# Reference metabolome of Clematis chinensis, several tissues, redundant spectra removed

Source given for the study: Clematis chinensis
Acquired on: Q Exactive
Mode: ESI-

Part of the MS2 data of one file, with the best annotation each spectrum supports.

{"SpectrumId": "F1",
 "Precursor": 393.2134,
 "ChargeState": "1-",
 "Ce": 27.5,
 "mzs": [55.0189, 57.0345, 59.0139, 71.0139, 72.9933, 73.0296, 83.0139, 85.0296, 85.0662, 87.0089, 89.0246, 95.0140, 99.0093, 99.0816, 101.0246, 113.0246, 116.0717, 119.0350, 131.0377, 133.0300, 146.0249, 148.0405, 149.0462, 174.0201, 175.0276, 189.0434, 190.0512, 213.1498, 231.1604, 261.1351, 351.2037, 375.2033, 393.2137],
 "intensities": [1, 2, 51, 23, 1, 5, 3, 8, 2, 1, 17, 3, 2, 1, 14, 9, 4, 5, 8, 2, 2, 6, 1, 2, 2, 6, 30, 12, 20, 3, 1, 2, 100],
 "annotation": ["", "", "C2H3O2-", "C3H3O2-", "", "C3H5O2-", "C4H3O2-", "C4H5O2-", "", "", "C3H5O3-", "C5H3O2-", "", "", "C4H5O3-", "C5H5O3-", "", "C4H7O4-", "", "", "", "", "", "", "", "", "", "C12H21O3- (C6H12O6 lost)", "C12H23O4- (C6H10O5 lost)", "C12H21O6- (C6H12O3 lost)", "", "", "C18H33O9- precursor"]}
ID: C18H33O9-; most likely C18H34O9 as [M-H]-. No structure assigned.

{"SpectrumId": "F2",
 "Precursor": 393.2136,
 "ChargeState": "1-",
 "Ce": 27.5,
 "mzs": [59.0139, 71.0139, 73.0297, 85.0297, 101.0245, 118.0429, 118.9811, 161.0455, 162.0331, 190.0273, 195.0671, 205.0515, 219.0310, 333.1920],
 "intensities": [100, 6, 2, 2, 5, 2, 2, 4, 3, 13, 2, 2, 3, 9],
 "annotation": ["C2H3O2-", "C3H3O2-", "", "", "C4H5O3-", "", "", "", "", "C10H6O4-•", "", "", "", "C16H29O7- (C2H4O2 lost)"]}
ID: Composition C18H33O9-; not identified further. Class: Fatty Acyls.
Candidates, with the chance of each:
- CC(CCCCCCCC(O)CC(=O)O)OC1OC(CO)C(O)C(O)C1O as [M-H]- (in silico): 9%
- p-Menthane-7,8-diol 8-glucoside, CC(C)(OC1OC(CO)C(O)C(O)C1O)C1CCC(CO)CC1 as [M+CH3COO]-: 4%
- other: 87%

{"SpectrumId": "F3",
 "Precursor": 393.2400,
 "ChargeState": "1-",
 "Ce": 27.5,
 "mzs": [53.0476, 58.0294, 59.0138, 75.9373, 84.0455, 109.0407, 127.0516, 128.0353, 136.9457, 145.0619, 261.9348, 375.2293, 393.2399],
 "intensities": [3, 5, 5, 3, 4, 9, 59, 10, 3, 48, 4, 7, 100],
 "annotation": ["", "C2H4NO-", "C2H3O2-", "", "C4H6NO-", "C5H5N2O-", "C5H7N2O2-", "C5H6NO3-", "", "C5H9N2O3-", "", "C21H31N2O4- (H2O lost)", "C21H33N2O5- precursor"]}
ID: C21H33N2O5-; most likely C21H34N2O5 as [M-H]-. No structure assigned. Class: Carboxylic acids and derivatives.

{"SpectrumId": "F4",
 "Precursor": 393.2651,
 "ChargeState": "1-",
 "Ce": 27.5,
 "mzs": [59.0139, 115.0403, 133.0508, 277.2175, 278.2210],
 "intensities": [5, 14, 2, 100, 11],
 "annotation": ["C2H3O2-", "C5H7O3-", "", "C18H29O2- (C5H8O3 lost)", ""]}
ID: C23H37O5-; most likely C23H38O5 as [M-H]-. No structure assigned. Class: Fatty Acyls.

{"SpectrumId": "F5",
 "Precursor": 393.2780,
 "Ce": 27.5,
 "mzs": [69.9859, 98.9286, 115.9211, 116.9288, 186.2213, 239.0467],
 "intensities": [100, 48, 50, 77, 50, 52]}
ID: Not annotated.

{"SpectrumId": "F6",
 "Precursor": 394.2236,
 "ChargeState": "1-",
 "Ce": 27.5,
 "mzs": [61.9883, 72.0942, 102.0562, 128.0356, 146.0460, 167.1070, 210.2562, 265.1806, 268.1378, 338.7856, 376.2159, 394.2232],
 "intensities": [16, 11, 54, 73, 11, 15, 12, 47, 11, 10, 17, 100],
 "annotation": ["", "", "C4H8NO2-", "C5H6NO3-", "C5H8NO4-", "C10H15O2-", "", "C16H25O3- (C5H7NO3 lost)", "", "", "", "C21H32NO6- precursor"]}
ID: Best ion formula, uncertain: C21H32NO6-.

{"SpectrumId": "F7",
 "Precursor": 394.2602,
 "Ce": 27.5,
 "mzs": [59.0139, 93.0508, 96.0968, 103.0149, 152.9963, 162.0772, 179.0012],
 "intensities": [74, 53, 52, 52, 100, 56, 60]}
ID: Unassigned.

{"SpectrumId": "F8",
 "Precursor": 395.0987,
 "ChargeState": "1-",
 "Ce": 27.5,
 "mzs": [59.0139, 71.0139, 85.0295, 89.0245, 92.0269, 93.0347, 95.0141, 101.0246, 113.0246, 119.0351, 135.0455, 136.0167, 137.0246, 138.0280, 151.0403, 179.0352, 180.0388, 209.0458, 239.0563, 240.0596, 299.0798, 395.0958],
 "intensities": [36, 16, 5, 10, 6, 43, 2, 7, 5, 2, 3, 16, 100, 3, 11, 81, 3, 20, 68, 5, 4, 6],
 "annotation": ["C2H3O2-", "C3H3O2-", "C4H5O2-", "C3H5O3-", "", "C6H5O-", "", "C4H5O3-", "C5H5O3-", "", "", "C7H4O3-•", "C7H5O3-", "", "C8H7O3-", "C9H7O4-", "", "C10H9O5- (C8H10O5 lost)", "C11H11O6- (C7H8O4 lost)", "", "", "C18H19O10- precursor"]}
ID: C18H19O10-; most likely C18H20O10 as [M-H]-. No structure assigned.
Candidates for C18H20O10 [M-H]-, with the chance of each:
- O=C1OCC=C1COC1OC(COC(=O)c2ccc(O)cc2)C(O)C(O)C1O (in silico): 18%
- other: 82%

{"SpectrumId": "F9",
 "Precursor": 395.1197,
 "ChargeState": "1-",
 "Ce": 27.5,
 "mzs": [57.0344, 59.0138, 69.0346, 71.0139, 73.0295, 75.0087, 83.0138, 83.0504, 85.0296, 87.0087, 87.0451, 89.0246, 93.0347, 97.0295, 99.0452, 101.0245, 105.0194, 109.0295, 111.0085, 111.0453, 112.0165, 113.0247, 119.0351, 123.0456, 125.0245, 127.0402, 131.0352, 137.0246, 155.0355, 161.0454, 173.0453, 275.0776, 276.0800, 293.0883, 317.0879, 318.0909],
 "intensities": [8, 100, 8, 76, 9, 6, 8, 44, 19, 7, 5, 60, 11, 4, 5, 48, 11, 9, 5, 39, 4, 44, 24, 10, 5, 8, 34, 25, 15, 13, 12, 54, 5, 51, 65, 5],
 "annotation": ["C3H5O-", "C2H3O2-", "C4H5O-", "C3H3O2-", "C3H5O2-", "C2H3O3-", "C4H3O2-", "C5H7O-", "C4H5O2-", "C3H3O3-", "C4H7O2-", "C3H5O3-", "C6H5O-", "C5H5O2-", "C5H7O2-", "C4H5O3-", "C3H5O4-", "C6H5O2-", "C5H3O3-", "C6H7O2-", "", "C5H5O3-", "C4H7O4-", "C7H7O2-", "C6H5O3-", "C6H7O3-", "C5H7O4-", "C7H5O3-", "C7H7O4-", "C6H9O5-", "C7H9O5-", "C11H15O8- (C4H8O4 lost)", "", "C11H17O9- (C4H6O3 lost)", "C13H17O9- (C2H6O3 lost)", ""]}
ID: Composition C15H23O12-; not identified further.

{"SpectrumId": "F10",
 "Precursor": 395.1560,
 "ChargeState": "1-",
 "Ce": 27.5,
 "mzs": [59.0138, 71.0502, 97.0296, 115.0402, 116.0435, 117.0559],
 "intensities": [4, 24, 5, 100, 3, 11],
 "annotation": ["", "C4H7O-", "C5H5O2-", "C5H7O3-", "", "C5H9O3-"]}
ID: Best ion formula, uncertain: C16H27O11-.

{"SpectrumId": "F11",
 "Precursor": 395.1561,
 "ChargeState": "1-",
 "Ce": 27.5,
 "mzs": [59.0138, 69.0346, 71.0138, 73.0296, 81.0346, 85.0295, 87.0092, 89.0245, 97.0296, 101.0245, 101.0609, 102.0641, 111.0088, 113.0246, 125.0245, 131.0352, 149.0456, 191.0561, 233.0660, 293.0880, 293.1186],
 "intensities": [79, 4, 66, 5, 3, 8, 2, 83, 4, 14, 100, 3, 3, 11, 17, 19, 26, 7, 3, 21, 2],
 "annotation": ["C2H3O2-", "", "C3H3O2-", "C3H5O2-", "C5H5O-", "C4H5O2-", "", "C3H5O3-", "C5H5O2-", "C4H5O3-", "C5H9O2-", "", "", "C5H5O3-", "C6H5O3-", "C5H7O4-", "C5H9O5-", "C7H11O6-", "C9H13O7- (C7H14O4 lost)", "C11H17O9- (C5H10O2 lost)", ""]}
ID: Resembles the [M-H]- spectrum of a known compound (CC(C)=CCc1cc(OC2OC(COC3OCC(O)(CO)C3O)C(O)C(O)C2O)ccc1O, m/z 471.1872); the precursor differs by -C6H4. Likely C16H28O11, observed as [M-H]-. The link is tentative.

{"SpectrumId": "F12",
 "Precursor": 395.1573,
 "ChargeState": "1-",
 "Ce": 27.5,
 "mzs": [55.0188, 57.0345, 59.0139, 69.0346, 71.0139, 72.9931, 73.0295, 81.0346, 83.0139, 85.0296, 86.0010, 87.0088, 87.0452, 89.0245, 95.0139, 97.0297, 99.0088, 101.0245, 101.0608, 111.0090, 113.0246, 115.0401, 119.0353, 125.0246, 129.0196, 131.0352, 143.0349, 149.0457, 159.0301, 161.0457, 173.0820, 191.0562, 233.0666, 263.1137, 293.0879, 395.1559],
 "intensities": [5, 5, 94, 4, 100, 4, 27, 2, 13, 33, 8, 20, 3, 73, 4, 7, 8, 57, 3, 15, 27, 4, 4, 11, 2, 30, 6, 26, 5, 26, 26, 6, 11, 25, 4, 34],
 "annotation": ["C3H3O-", "C3H5O-", "C2H3O2-", "", "C3H3O2-", "", "C3H5O2-", "", "C4H3O2-", "C4H5O2-", "", "C3H3O3-", "", "C3H5O3-", "C5H3O2-", "C5H5O2-", "C4H3O3-", "C4H5O3-", "", "C5H3O3-", "C5H5O3-", "", "C4H7O4-", "C6H5O3-", "", "C5H7O4-", "C6H7O4-", "C5H9O5-", "C6H7O5-", "C6H9O5-", "C8H13O4-", "C7H11O6-", "C9H13O7- (C7H14O4 lost)", "C11H19O7- (C5H8O4 lost)", "", "C16H27O11- precursor"]}
ID: C16H27O11-; most likely C16H28O11 as [M-H]-. No structure assigned.

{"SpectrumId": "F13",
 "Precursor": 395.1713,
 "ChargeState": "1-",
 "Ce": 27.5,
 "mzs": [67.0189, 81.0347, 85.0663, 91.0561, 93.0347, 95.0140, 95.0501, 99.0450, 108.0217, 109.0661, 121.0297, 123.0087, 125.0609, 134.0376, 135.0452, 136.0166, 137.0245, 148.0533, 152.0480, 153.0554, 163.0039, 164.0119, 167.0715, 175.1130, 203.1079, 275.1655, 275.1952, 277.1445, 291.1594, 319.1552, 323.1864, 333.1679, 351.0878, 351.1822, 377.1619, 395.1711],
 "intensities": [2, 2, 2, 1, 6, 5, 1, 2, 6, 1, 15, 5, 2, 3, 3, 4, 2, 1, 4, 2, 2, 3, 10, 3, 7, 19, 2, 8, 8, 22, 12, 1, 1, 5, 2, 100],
 "annotation": ["C4H3O-", "C5H5O-", "C5H9O-", "C7H7-", "C6H5O-", "C5H3O2-", "C6H7O-", "C5H7O2-", "C6H4O2-•", "C7H9O-", "C7H5O2-", "", "C7H9O2-", "C8H6O2-•", "C8H7O2-", "C7H4O3-•", "C7H5O3-", "", "C8H8O3-•", "C8H9O3-", "", "", "C9H11O3-", "C12H15O-", "C13H15O2- (C7H12O6 lost)", "C17H23O3- (C3H4O5 lost)", "", "C16H21O4- (C4H6O4 lost)", "C17H23O4- (C3H4O4 lost)", "C18H23O5- (C2H4O3 lost)", "C18H27O5- (C2O3 lost)", "", "", "C19H27O6- (CO2 lost)", "C20H25O7- (H2O lost)", "C20H27O8- precursor"]}
ID: C20H27O8-; most likely C20H28O8 as [M-H]-. No structure assigned.

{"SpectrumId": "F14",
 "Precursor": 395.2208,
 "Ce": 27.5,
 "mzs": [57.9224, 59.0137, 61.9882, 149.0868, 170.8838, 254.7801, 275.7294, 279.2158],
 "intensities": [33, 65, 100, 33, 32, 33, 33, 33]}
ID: Unassigned.

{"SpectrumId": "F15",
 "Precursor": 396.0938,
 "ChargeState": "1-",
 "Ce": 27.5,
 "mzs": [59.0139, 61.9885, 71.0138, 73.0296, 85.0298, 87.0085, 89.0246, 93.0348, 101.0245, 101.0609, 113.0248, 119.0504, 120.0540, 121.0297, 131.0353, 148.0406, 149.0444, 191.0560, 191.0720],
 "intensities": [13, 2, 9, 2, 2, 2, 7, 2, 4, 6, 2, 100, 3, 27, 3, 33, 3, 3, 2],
 "annotation": ["C2H3O2-", "", "C3H3O2-", "", "", "", "C3H5O3-", "", "C4H5O3-", "C5H9O2-", "", "C8H7O-", "", "C7H5O2-", "", "C8H6NO2-", "", "", ""]}
ID: Best ion formula, uncertain: C17H18NO10-.

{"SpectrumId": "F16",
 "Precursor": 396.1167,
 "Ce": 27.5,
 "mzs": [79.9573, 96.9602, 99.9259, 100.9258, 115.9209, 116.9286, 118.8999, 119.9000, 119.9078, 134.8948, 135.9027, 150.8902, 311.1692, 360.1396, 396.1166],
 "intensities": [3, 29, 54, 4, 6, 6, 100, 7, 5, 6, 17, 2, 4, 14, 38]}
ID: Unassigned.

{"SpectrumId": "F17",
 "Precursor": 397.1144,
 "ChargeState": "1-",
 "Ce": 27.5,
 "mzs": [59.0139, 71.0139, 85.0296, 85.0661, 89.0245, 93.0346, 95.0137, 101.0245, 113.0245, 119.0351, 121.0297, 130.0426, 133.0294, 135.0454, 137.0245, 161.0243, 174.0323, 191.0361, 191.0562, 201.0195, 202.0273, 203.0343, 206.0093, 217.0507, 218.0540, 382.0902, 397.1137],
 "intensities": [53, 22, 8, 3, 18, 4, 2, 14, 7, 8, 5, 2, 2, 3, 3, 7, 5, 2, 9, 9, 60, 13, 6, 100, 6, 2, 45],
 "annotation": ["C2H3O2-", "C3H3O2-", "C4H5O2-", "", "C3H5O3-", "C6H5O-", "", "C4H5O3-", "C5H5O3-", "C4H7O4-", "C7H5O2-", "", "", "", "", "C9H5O3-", "", "", "C7H11O6-", "", "C11H6O4-•", "C11H7O4- (C7H14O6 lost)", "", "C12H9O4- (C6H12O6 lost)", "", "", "C18H21O10- precursor"]}
ID: C18H21O10-; most likely C18H22O10 as [M-H]-. No structure assigned.

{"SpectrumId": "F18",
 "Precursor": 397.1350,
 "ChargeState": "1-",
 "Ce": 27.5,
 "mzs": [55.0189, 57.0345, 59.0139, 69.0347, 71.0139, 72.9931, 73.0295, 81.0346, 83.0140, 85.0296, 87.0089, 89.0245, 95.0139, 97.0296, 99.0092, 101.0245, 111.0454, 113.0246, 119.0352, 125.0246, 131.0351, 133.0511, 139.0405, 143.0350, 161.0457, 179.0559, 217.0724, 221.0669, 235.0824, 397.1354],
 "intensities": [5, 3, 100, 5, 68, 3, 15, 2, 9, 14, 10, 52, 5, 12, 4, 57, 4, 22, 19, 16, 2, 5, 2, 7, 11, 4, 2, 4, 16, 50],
 "annotation": ["C3H3O-", "", "C2H3O2-", "C4H5O-", "C3H3O2-", "", "C3H5O2-", "", "C4H3O2-", "C4H5O2-", "C3H3O3-", "C3H5O3-", "C5H3O2-", "C5H5O2-", "", "C4H5O3-", "", "C5H5O3-", "C4H7O4-", "C6H5O3-", "", "C5H9O4-", "", "C6H7O4-", "C6H9O5-", "C6H11O6-", "", "", "C9H15O7- (C6H10O5 lost)", "C15H25O12- precursor"]}
ID: Composition C15H25O12-; not identified further.
